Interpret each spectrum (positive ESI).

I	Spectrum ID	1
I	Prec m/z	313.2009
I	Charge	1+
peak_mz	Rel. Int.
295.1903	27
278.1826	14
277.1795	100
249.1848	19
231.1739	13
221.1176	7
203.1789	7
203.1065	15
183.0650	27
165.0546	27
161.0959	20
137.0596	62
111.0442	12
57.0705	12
The ion is C17H29O5+. RT = 18.7 min.
Peaks:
  295.1903 C17H27O4+ (H2O lost)
  277.1795 C17H25O3+ (2 H2O lost)
  249.1848 C16H25O2+ (CH2O2 + H2O lost)
  231.1739 C16H23O+ (CH6O4 lost)
  203.1789 C15H23+ (C2H6O5 lost)
  183.0650 C9H11O4+ (C8H18O lost)
  165.0546 C9H9O3+ (C8H20O2 lost)
  161.0959 C11H13O+ (C6H16O4 lost)
  137.0596 C8H9O2+ (C9H20O3 lost)
  111.0442 C6H7O2+
  57.0705 C4H9+

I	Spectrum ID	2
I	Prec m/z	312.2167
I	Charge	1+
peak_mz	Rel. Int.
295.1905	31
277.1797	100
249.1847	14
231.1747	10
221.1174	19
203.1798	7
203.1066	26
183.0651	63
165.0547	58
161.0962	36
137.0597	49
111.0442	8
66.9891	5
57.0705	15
C17H30NO4+; most likely C17H26O4 as [M+NH4]+. No structure assigned. RT = 18.7 min.
Peaks:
  295.1905 C17H27O4+ (NH3 lost)
  277.1797 C17H25O3+ (H2O + NH3 lost)
  249.1847 C16H25O2+ (CH5NO2 lost)
  231.1747 C16H23O+ (CH7NO3 lost)
  203.1798 C15H23+ (C2H7NO4 lost)
  183.0651 C9H11O4+ (C8H19N lost)
  165.0547 C9H9O3+ (C8H21NO lost)
  161.0962 C11H13O+ (C6H17NO3 lost)
  137.0597 C8H9O2+ (C9H21NO2 lost)
  111.0442 C6H7O2+
  57.0705 C4H9+

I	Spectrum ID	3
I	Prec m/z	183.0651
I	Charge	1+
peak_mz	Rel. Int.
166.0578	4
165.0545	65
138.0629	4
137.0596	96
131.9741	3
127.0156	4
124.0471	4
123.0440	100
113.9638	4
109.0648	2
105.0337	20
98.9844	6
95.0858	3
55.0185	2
The ion is C9H11O4+. RT = 18.7 min.
Peaks:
  165.0545 C9H9O3+ (H2O lost)
  137.0596 C8H9O2+ (CH2O2 lost)
  123.0440 C7H7O2+ (C2H4O2 lost)
  105.0337 C7H5O+ (C2H6O3 lost)

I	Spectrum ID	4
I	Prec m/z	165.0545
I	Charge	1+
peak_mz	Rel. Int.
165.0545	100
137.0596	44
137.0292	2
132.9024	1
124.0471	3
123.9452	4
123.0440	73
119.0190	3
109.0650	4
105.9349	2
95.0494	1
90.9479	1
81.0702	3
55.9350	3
The ion is C9H9O3+. RT = 18.7 min.
Peaks:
  165.0545 C9H9O3+ (precursor)
  137.0596 C8H9O2+ (CO lost)
  123.0440 C7H7O2+ (C2H2O lost)
  109.0650 C7H9O+ (C2O2 lost)
  81.0702 C6H9+ (C3O3 lost)

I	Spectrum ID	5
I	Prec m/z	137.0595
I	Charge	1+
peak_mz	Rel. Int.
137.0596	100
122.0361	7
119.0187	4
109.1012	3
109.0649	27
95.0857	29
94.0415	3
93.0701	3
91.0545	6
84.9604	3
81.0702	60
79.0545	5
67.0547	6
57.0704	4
The ion is C8H9O2+. May be an in-source fragment. RT = 18.7 min.
Peaks:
  137.0596 C8H9O2+ (precursor)
  122.0361 C7H6O2+•
  109.0649 C7H9O+ (CO lost)
  93.0701 C7H9+ (CO2 lost)
  91.0545 C7H7+ (CH2O2 lost)
  81.0702 C6H9+ (C2O2 lost)
  79.0545 C6H7+ (C2H2O2 lost)
  67.0547 C5H7+ (C3H2O2 lost)

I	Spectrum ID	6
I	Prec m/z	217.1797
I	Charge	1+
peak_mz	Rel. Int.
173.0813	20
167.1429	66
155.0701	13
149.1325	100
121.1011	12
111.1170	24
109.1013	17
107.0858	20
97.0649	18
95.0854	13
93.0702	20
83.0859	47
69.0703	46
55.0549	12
C12H25O3+; most likely C12H24O3 as [M+H]+. No structure assigned. RT = 18.8 min.
Peaks:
  167.1429 C11H19O+ (CH6O2 lost)
  149.1325 C11H17+ (CH8O3 lost)
  121.1011 C9H13+ (C3H12O3 lost)
  111.1170 C8H15+ (C4H10O3 lost)
  109.1013 C8H13+ (C4H12O3 lost)
  107.0858 C8H11+ (C4H14O3 lost)
  97.0649 C6H9O+ (C6H16O2 lost)
  95.0854 C7H11+ (C5H14O3 lost)
  93.0702 C7H9+ (C5H16O3 lost)
  83.0859 C6H11+ (C6H14O3 lost)
  69.0703 C5H9+ (C7H16O3 lost)
  55.0549 C4H7+ (C8H18O3 lost)

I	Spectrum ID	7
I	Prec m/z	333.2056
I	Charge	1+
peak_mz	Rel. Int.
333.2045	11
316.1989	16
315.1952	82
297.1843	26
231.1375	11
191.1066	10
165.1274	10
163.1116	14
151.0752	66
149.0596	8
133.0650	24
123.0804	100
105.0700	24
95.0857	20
The ion is C20H29O4+. RT = 18.8 min.
Peaks:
  333.2045 C20H29O4+ (precursor)
  315.1952 C20H27O3+ (H2O lost)
  297.1843 C20H25O2+ (2 H2O lost)
  231.1375 C15H19O2+ (C5H10O2 lost)
  191.1066 C12H15O2+ (C8H14O2 lost)
  165.1274 C11H17O+ (C9H12O3 lost)
  163.1116 C11H15O+ (C9H14O3 lost)
  151.0752 C9H11O2+ (C11H18O2 lost)
  149.0596 C9H9O2+ (C11H20O2 lost)
  133.0650 C9H9O+
  123.0804 C8H11O+
  105.0700 C8H9+
  95.0857 C7H11+

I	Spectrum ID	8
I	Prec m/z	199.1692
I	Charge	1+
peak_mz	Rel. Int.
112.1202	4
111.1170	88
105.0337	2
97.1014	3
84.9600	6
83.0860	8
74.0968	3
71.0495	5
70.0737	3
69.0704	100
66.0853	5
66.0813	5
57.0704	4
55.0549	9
The ion is C12H23O2+. RT = 18.9 min.
Peaks:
  111.1170 C8H15+ (C4H8O2 lost)
  83.0860 C6H11+ (C6H12O2 lost)
  71.0495 C4H7O+ (C8H16O lost)
  69.0704 C5H9+ (C7H14O2 lost)
  57.0704 C4H9+ (C8H14O2 lost)
  55.0549 C4H7+ (C8H16O2 lost)
Candidates, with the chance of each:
  CC(C)C(=O)OCC(C)(C)C(O)C(C)C as [M+H-H2O]+ 0.16
  (1-hydroxy-2,2,4-trimethylpentan-3-yl) 2-methylpropanoate, CC(C)C(=O)OC(C(C)C)C(C)(C)CO as [M+H-H2O]+ 0.07
  [(Z)-oct-5-enyl] 2-methylpropanoate, CCC=CCCCCOC(=O)C(C)C as [M+H]+ 0.04
  not listed 0.73

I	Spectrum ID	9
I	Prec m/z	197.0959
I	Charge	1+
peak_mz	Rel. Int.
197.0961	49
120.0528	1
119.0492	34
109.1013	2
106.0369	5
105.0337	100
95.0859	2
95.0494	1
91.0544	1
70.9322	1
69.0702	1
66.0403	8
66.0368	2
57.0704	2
The ion is C14H13O+. Class: Benzene and substituted derivatives. RT = 18.9 min.
Peaks:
  197.0961 C14H13O+ (precursor)
  119.0492 C8H7O+ (C6H6 lost)
  105.0337 C7H5O+ (C7H8 lost)

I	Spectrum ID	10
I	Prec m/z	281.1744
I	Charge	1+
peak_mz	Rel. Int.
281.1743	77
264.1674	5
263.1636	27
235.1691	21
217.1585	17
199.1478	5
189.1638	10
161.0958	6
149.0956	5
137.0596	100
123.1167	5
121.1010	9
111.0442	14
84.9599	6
The ion is C16H25O4+. RT = 19.0 min.
Peaks:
  281.1743 C16H25O4+ (precursor)
  263.1636 C16H23O3+ (H2O lost)
  235.1691 C15H23O2+ (CH2O2 lost)
  217.1585 C15H21O+ (CH2O2 + H2O lost)
  199.1478 C15H19+ (CH6O4 lost)
  189.1638 C14H21+ (C2H4O4 lost)
  161.0958 C11H13O+ (C5H12O3 lost)
  149.0956 C10H13O+ (C6H12O3 lost)
  137.0596 C8H9O2+ (C8H16O2 lost)
  123.1167 C9H15+ (C7H10O4 lost)
  121.1010 C9H13+ (C7H12O4 lost)
  111.0442 C6H7O2+ (C10H18O2 lost)

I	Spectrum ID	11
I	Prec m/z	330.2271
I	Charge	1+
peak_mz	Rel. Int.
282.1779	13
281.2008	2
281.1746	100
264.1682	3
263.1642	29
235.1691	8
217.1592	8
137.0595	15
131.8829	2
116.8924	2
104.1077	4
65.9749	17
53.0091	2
C17H32NO5+; most likely C17H28O5 as [M+NH4]+. No structure assigned. RT = 19.0 min.
Peaks:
  281.1746 C16H25O4+ (CH7NO lost)
  263.1642 C16H23O3+ (CH9NO2 lost)
  235.1691 C15H23O2+ (C2H9NO3 lost)
  217.1592 C15H21O+ (C2H11NO4 lost)
  137.0595 C8H9O2+ (C9H23NO3 lost)
Candidates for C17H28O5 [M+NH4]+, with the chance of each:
  COC(C)(C)CCCC(C)CC=C(C(=O)O)C(C)=CC(=O)O 0.19
  methyl 12-oxo-12-(2-oxooxolan-3-yl)dodecanoate, COC(=O)CCCCCCCCCCC(=O)C1CCOC1=O 0.05
  methyl 12-oxo-12-(5-oxooxolan-2-yl)dodecanoate, COC(=O)CCCCCCCCCCC(=O)C1CCC(=O)O1 0.04
  not listed 0.72

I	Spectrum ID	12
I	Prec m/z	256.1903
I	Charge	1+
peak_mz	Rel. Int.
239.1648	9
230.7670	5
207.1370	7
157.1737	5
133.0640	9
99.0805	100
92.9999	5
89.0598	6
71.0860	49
The ion is C14H26NO3+. RT = 19.0 min.
Peaks:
  239.1648 C14H23O3+ (NH3 lost)
  133.0640 C9H9O+ (C5H17NO2 lost)
  99.0805 C6H11O+ (C8H15NO2 lost)
  71.0860 C5H11+ (C9H15NO3 lost)

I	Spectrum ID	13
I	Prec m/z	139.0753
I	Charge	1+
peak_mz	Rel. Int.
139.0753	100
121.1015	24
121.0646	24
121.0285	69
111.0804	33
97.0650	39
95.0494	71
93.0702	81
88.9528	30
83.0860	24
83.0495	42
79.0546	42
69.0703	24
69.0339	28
The ion is C8H11O2+. RT = 19.1 min.
Peaks:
  139.0753 C8H11O2+ (precursor)
  121.0646 C8H9O+ (H2O lost)
  111.0804 C7H11O+ (CO lost)
  97.0650 C6H9O+ (C2H2O lost)
  95.0494 C6H7O+ (C2H4O lost)
  93.0702 C7H9+ (CH2O2 lost)
  83.0860 C6H11+ (C2O2 lost)
  83.0495 C5H7O+ (C3H4O lost)
  79.0546 C6H7+ (C2H4O2 lost)
  69.0703 C5H9+ (C3H2O2 lost)
  69.0339 C4H5O+ (C4H6O lost)

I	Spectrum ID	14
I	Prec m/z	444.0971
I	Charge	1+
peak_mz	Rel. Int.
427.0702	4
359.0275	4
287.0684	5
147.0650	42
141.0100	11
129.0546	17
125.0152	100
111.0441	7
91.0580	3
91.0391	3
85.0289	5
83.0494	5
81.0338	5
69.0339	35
C20H24Cl2NO6+; most likely C20H20Cl2O6 as [M+NH4]+. No structure assigned. RT = 19.1 min.
Peaks:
  427.0702 C20H21Cl2O6+ (NH3 lost)
  287.0684 C13H16ClO5+ (C7H8ClNO lost)
  147.0650 C6H11O4+
  141.0100 C7H6ClO+
  129.0546 C6H9O3+
  125.0152 C7H6Cl+
  111.0441 C6H7O2+
  85.0289 C4H5O2+
  83.0494 C5H7O+
  81.0338 C5H5O+
  69.0339 C4H5O+
Candidates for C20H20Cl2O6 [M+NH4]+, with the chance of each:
  OCC(O)C1OC(c2cccc(Cl)c2)OC2COC(c3cccc(Cl)c3)OC21 0.08
  OCC1OC(c2cccc(Cl)c2)OCC(O)C2OC(c3cccc(Cl)c3)OC12 0.05
  OCC(O)C1OC(c2ccc(Cl)cc2)OC2COC(c3ccc(Cl)cc3)OC21 0.05
  OC(C1COC(c2ccc(Cl)cc2)O1)C(O)C1COC(c2ccc(Cl)cc2)O1 0.04
  OCC(O)C1OC(c2ccc(Cl)cc2)OCC2OC(c3ccc(Cl)cc3)OC21 0.04
  not listed 0.74

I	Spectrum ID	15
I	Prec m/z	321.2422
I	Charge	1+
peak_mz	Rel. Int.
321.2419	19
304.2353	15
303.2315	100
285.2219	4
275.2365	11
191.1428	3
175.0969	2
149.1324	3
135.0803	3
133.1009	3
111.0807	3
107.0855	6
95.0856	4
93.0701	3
C20H33O3+; most likely C20H32O3 as [M+H]+. No structure assigned. RT = 19.2 min.
Peaks:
  321.2419 C20H33O3+ (precursor)
  303.2315 C20H31O2+ (H2O lost)
  275.2365 C19H31O+ (CH2O2 lost)
  107.0855 C8H11+

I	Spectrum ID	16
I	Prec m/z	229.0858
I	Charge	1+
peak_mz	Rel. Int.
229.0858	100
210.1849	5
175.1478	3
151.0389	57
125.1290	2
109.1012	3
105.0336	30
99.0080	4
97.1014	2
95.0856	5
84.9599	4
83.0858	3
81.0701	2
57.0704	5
The ion is C14H13O3+. RT = 19.2 min.
Peaks:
  229.0858 C14H13O3+ (precursor)
  151.0389 C8H7O3+ (C6H6 lost)
  105.0336 C7H5O+ (C7H8O2 lost)
  99.0080 C4H3O3+ (C10H10 lost)
  81.0701 C6H9+ (C8H4O3 lost)

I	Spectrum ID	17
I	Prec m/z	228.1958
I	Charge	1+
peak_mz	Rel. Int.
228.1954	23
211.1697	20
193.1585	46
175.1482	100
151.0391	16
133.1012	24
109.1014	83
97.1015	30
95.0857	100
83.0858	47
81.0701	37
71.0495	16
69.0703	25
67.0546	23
The ion is C13H26NO2+. RT = 19.3 min.
Peaks:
  228.1954 C13H26NO2+ (precursor)
  211.1697 C13H23O2+ (NH3 lost)
  193.1585 C13H21O+ (H2O + NH3 lost)
  175.1482 C13H19+ (2 H2O + NH3 lost)
  133.1012 C10H13+ (C3H13NO2 lost)
  109.1014 C8H13+ (C5H13NO2 lost)
  97.1015 C7H13+ (C6H13NO2 lost)
  95.0857 C7H11+ (C6H15NO2 lost)
  83.0858 C6H11+ (C7H15NO2 lost)
  81.0701 C6H9+ (C7H17NO2 lost)
  71.0495 C4H7O+ (C9H19NO lost)
  69.0703 C5H9+ (C8H17NO2 lost)
  67.0546 C5H7+ (C8H19NO2 lost)

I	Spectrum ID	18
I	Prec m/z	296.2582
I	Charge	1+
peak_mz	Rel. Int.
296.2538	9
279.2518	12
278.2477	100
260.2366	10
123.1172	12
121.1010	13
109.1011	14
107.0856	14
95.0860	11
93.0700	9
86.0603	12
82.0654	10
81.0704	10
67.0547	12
The ion is C18H34NO2+. RT = 19.3 min.
Peaks:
  278.2477 C18H32NO+ (H2O lost)
  123.1172 C9H15+ (C9H19NO2 lost)
  121.1010 C9H13+ (C9H21NO2 lost)
  109.1011 C8H13+ (C10H21NO2 lost)
  107.0856 C8H11+ (C10H23NO2 lost)
  95.0860 C7H11+
  93.0700 C7H9+
  86.0603 C4H8NO+
  82.0654 C5H8N+
  81.0704 C6H9+
  67.0547 C5H7+

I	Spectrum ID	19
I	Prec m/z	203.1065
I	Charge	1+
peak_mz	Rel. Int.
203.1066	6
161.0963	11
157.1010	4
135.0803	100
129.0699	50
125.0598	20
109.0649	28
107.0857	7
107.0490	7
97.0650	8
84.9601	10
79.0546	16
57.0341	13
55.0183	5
The ion is C13H15O2+. RT = 19.3 min.
Peaks:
  203.1066 C13H15O2+ (precursor)
  161.0963 C11H13O+ (C2H2O lost)
  157.1010 C12H13+ (CH2O2 lost)
  135.0803 C9H11O+ (C4H4O lost)
  129.0699 C10H9+ (C3H6O2 lost)
  125.0598 C7H9O2+ (C6H6 lost)
  109.0649 C7H9O+ (C6H6O lost)
  107.0857 C8H11+ (C5H4O2 lost)
  107.0490 C7H7O+ (C6H8O lost)
  97.0650 C6H9O+ (C7H6O lost)
  79.0546 C6H7+ (C7H8O2 lost)
  57.0341 C3H5O+ (C10H10O lost)
  55.0183 C3H3O+ (C10H12O lost)

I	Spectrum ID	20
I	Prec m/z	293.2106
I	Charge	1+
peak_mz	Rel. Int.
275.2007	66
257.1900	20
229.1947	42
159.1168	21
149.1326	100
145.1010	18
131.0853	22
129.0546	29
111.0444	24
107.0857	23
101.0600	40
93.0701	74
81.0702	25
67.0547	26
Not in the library, but it fragments like FA 20:4;O offset by -28.0313 = -C2H4. Formula C18H28O3, [M+H]+. Most simply C2H4 fewer (chain two carbons shorter), position undetermined. The scaffold is a hypothesis. RT = 19.4 min.
Peaks:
  275.2007 C18H27O2+ (H2O lost)
  257.1900 C18H25O+ (2 H2O lost)
  229.1947 C17H25+ (CH2O2 + H2O lost)
  159.1168 C12H15+ (C6H14O3 lost)
  149.1326 C11H17+ (C7H12O3 lost)
  145.1010 C11H13+ (C7H16O3 lost)
  131.0853 C10H11+ (C8H18O3 lost)
  129.0546 C6H9O3+ (C12H20 lost)
  111.0444 C6H7O2+ (C12H22O lost)
  107.0857 C8H11+ (C10H18O3 lost)
  101.0600 C5H9O2+ (C13H20O lost)
  93.0701 C7H9+
  81.0702 C6H9+
  67.0547 C5H7+

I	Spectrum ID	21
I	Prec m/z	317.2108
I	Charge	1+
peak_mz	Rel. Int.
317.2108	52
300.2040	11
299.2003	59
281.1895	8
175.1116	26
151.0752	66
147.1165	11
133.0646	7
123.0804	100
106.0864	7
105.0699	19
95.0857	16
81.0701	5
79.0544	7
The ion is C20H29O3+. RT = 19.4 min.
Peaks:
  317.2108 C20H29O3+ (precursor)
  299.2003 C20H27O2+ (H2O lost)
  281.1895 C20H25O+ (2 H2O lost)
  175.1116 C12H15O+ (C8H14O2 lost)
  151.0752 C9H11O2+ (C11H18O lost)
  147.1165 C11H15+ (C9H14O3 lost)
  133.0646 C9H9O+ (C11H20O2 lost)
  123.0804 C8H11O+ (C12H18O2 lost)
  105.0699 C8H9+
  95.0857 C7H11+
  81.0701 C6H9+
  79.0544 C6H7+

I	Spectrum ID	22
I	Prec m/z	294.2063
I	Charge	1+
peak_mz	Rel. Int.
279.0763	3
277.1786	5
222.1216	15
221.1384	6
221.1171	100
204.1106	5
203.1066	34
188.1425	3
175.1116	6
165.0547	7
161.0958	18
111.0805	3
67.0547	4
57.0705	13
The ion is C17H28NO3+. RT = 19.4 min.
Peaks:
  221.1171 C13H17O3+ (C4H11N lost)
  175.1116 C12H15O+ (C5H13NO2 lost)
  165.0547 C9H9O3+ (C8H19N lost)
  161.0958 C11H13O+ (C6H15NO2 lost)
  57.0705 C4H9+

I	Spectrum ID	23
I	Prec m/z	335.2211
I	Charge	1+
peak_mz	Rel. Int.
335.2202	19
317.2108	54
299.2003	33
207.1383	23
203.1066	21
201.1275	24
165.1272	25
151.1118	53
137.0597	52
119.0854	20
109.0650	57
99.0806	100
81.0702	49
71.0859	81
The ion is C20H31O4+. RT = 19.5 min.
Peaks:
  335.2202 C20H31O4+ (precursor)
  317.2108 C20H29O3+ (H2O lost)
  299.2003 C20H27O2+ (2 H2O lost)
  207.1383 C13H19O2+ (C7H12O2 lost)
  203.1066 C13H15O2+ (C7H16O2 lost)
  201.1275 C14H17O+ (C6H14O3 lost)
  165.1272 C11H17O+ (C9H14O3 lost)
  151.1118 C10H15O+ (C10H16O3 lost)
  137.0597 C8H9O2+ (C12H22O2 lost)
  119.0854 C9H11+
  109.0650 C7H9O+
  99.0806 C6H11O+
  81.0702 C6H9+
  71.0859 C5H11+

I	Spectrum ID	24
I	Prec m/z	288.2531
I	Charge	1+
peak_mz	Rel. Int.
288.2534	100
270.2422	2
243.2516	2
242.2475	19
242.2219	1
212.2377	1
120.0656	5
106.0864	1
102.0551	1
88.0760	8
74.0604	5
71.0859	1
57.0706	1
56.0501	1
C16H34NO3+; most likely C16H33NO3 as [M+H]+. No structure assigned. Class: Carboxylic acids and derivatives. RT = 19.6 min.
Peaks:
  288.2534 C16H34NO3+ (precursor)
  270.2422 C16H32NO2+ (H2O lost)
  242.2475 C15H32NO+ (CH2O2 lost)
  120.0656 C4H10NO3+ (C12H24 lost)
  102.0551 C4H8NO2+ (C12H26O lost)
  88.0760 C4H10NO+
  74.0604 C3H8NO+
  71.0859 C5H11+
  57.0706 C4H9+
Candidates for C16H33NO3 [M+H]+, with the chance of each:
  2-[dodecyl(2-hydroxyethyl)amino]acetic acid, CCCCCCCCCCCCN(CCO)CC(=O)O 0.12
  not listed 0.88

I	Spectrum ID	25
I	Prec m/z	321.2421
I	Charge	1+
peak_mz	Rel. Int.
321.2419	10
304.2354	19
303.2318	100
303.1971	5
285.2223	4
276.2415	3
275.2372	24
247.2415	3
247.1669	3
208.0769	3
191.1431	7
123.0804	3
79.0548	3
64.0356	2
C20H33O3+; most likely C20H32O3 as [M+H]+. No structure assigned. RT = 19.6 min.
Peaks:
  321.2419 C20H33O3+ (precursor)
  303.2318 C20H31O2+ (H2O lost)
  285.2223 C20H29O+ (2 H2O lost)
  275.2372 C19H31O+ (CH2O2 lost)
  191.1431 C13H19O+ (C7H14O2 lost)

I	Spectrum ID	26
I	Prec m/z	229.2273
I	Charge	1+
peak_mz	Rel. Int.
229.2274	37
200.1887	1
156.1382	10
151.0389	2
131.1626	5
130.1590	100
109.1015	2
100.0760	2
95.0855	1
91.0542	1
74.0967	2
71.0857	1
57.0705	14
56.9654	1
C13H29N2O+; most likely C13H28N2O as [M+H]+. No structure assigned. RT = 19.6 min.
Peaks:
  229.2274 C13H29N2O+ (precursor)
  156.1382 C9H18NO+ (C4H11N lost)
  130.1590 C8H20N+ (C5H9NO lost)
  57.0705 C4H9+ (C9H20N2O lost)
Candidates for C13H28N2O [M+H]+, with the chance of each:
  1,1,3-tributylurea, CCCCNC(=O)N(CCCC)CCCC 0.28
  not listed 0.72

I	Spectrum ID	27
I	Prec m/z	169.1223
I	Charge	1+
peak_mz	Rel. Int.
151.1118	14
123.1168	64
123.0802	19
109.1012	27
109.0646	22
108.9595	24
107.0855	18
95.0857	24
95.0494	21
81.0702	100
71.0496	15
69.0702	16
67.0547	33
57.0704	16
The ion is C10H17O2+. RT = 19.6 min.
Peaks:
  151.1118 C10H15O+ (H2O lost)
  123.1168 C9H15+ (CH2O2 lost)
  123.0802 C8H11O+ (C2H6O lost)
  109.1012 C8H13+ (C2H4O2 lost)
  109.0646 C7H9O+ (C3H8O lost)
  107.0855 C8H11+ (C2H6O2 lost)
  95.0857 C7H11+ (C3H6O2 lost)
  95.0494 C6H7O+ (C4H10O lost)
  81.0702 C6H9+ (C4H8O2 lost)
  71.0496 C4H7O+ (C6H10O lost)
  69.0702 C5H9+ (C5H8O2 lost)
  67.0547 C5H7+ (C5H10O2 lost)
  57.0704 C4H9+ (C6H8O2 lost)

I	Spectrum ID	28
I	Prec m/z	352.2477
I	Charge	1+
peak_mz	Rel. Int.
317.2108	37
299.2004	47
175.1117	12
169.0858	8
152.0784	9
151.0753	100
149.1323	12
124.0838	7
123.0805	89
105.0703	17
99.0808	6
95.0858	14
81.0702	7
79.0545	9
C20H34NO4+; most likely C20H30O4 as [M+NH4]+. No structure assigned. RT = 19.6 min.
Peaks:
  317.2108 C20H29O3+ (H2O + NH3 lost)
  299.2004 C20H27O2+ (2 H2O + NH3 lost)
  175.1117 C12H15O+ (C8H19NO3 lost)
  169.0858 C9H13O3+ (C11H21NO lost)
  151.0753 C9H11O2+
  149.1323 C11H17+
  123.0805 C8H11O+
  105.0703 C8H9+
  99.0808 C6H11O+
  95.0858 C7H11+
  81.0702 C6H9+
  79.0545 C6H7+

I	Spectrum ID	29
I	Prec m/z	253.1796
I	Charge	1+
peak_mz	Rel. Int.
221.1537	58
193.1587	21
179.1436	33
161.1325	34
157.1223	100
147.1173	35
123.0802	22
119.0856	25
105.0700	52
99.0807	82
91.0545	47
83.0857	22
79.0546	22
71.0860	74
The ion is C15H25O3+. RT = 19.7 min.
Peaks:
  221.1537 C14H21O2+ (CH4O lost)
  193.1587 C13H21O+ (C2H4O2 lost)
  179.1436 C12H19O+ (C3H6O2 lost)
  161.1325 C12H17+ (C3H8O3 lost)
  157.1223 C9H17O2+ (C6H8O lost)
  147.1173 C11H15+ (C4H10O3 lost)
  123.0802 C8H11O+ (C7H14O2 lost)
  119.0856 C9H11+ (C6H14O3 lost)
  105.0700 C8H9+ (C7H16O3 lost)
  99.0807 C6H11O+ (C9H14O2 lost)
  91.0545 C7H7+ (C8H18O3 lost)
  83.0857 C6H11+ (C9H14O3 lost)
  79.0546 C6H7+ (C9H18O3 lost)
  71.0860 C5H11+ (C10H14O3 lost)

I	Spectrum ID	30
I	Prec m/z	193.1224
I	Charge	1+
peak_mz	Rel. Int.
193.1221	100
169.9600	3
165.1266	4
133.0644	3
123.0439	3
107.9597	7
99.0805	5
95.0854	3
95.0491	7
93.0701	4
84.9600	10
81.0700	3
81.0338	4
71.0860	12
The ion is C12H17O2+. RT = 19.7 min.
Peaks:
  193.1221 C12H17O2+ (precursor)
  133.0644 C9H9O+ (C3H8O lost)
  123.0439 C7H7O2+ (C5H10 lost)
  99.0805 C6H11O+ (C6H6O lost)
  95.0854 C7H11+ (C5H6O2 lost)
  95.0491 C6H7O+ (C6H10O lost)
  93.0701 C7H9+ (C5H8O2 lost)
  81.0700 C6H9+ (C6H8O2 lost)
  81.0338 C5H5O+ (C7H12O lost)
  71.0860 C5H11+ (C7H6O2 lost)
Candidates, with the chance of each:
  1-(furan-2-yl)oct-1-en-3-one, CCCCCC(=O)C=Cc1ccco1 as [M+H]+ 0.21
  3-(5-pentylfuran-2-yl)propanoic acid, CCCCCc1ccc(CCC(=O)O)o1 as [M+H-H2O]+ 0.06
  2-(furan-2-ylmethylidene)heptanal, CCCCCC(C=O)=Cc1ccco1 as [M+H]+ 0.03
  not listed 0.70

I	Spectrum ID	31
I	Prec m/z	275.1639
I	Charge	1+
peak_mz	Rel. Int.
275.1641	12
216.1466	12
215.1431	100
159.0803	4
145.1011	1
C17H23O3+; most likely C17H22O3 as [M+H]+. No structure assigned. RT = 19.7 min.
Peaks:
  275.1641 C17H23O3+ (precursor)
  215.1431 C15H19O+ (C2H4O2 lost)

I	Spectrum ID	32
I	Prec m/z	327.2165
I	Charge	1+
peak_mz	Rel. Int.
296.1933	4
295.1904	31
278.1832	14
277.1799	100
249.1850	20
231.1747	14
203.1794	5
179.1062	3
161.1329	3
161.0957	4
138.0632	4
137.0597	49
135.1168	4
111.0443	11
C18H31O5+; most likely C18H30O5 as [M+H]+. No structure assigned. RT = 19.7 min.
Peaks:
  295.1904 C17H27O4+ (CH4O lost)
  277.1799 C17H25O3+ (CH6O2 lost)
  249.1850 C16H25O2+ (C2H6O3 lost)
  231.1747 C16H23O+ (C2H8O4 lost)
  203.1794 C15H23+ (C3H8O5 lost)
  137.0597 C8H9O2+ (C10H22O3 lost)
  111.0443 C6H7O2+
Candidates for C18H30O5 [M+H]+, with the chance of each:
  11-(2-methoxy-3,4-dimethyl-5-oxofuran-2-yl)undecanoic acid, COC1(CCCCCCCCCCC(=O)O)OC(=O)C(C)=C1C 0.41
  COC(=O)CCCCCCCCCCC1(O)OC(=O)C(C)=C1C 0.11
  not listed 0.48

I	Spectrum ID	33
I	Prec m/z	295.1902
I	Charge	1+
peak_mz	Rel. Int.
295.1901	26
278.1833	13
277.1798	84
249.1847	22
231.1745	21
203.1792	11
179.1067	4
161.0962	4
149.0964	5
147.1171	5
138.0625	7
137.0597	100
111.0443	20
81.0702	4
The ion is C17H27O4+. RT = 19.7 min.
Peaks:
  295.1901 C17H27O4+ (precursor)
  277.1798 C17H25O3+ (H2O lost)
  249.1847 C16H25O2+ (CH2O2 lost)
  231.1745 C16H23O+ (CH2O2 + H2O lost)
  203.1792 C15H23+ (C2H4O4 lost)
  179.1067 C11H15O2+ (C6H12O2 lost)
  161.0962 C11H13O+ (C6H14O3 lost)
  149.0964 C10H13O+ (C7H14O3 lost)
  147.1171 C11H15+ (C6H12O4 lost)
  137.0597 C8H9O2+ (C9H18O2 lost)
  111.0443 C6H7O2+ (C11H20O2 lost)
  81.0702 C6H9+

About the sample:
Source: Pavona decussata
Acquired on: ThermoTM Q-ExactiveTM mass spectrometer
Preparation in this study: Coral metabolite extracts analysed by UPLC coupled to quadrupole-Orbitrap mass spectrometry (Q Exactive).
Material: coral
Title: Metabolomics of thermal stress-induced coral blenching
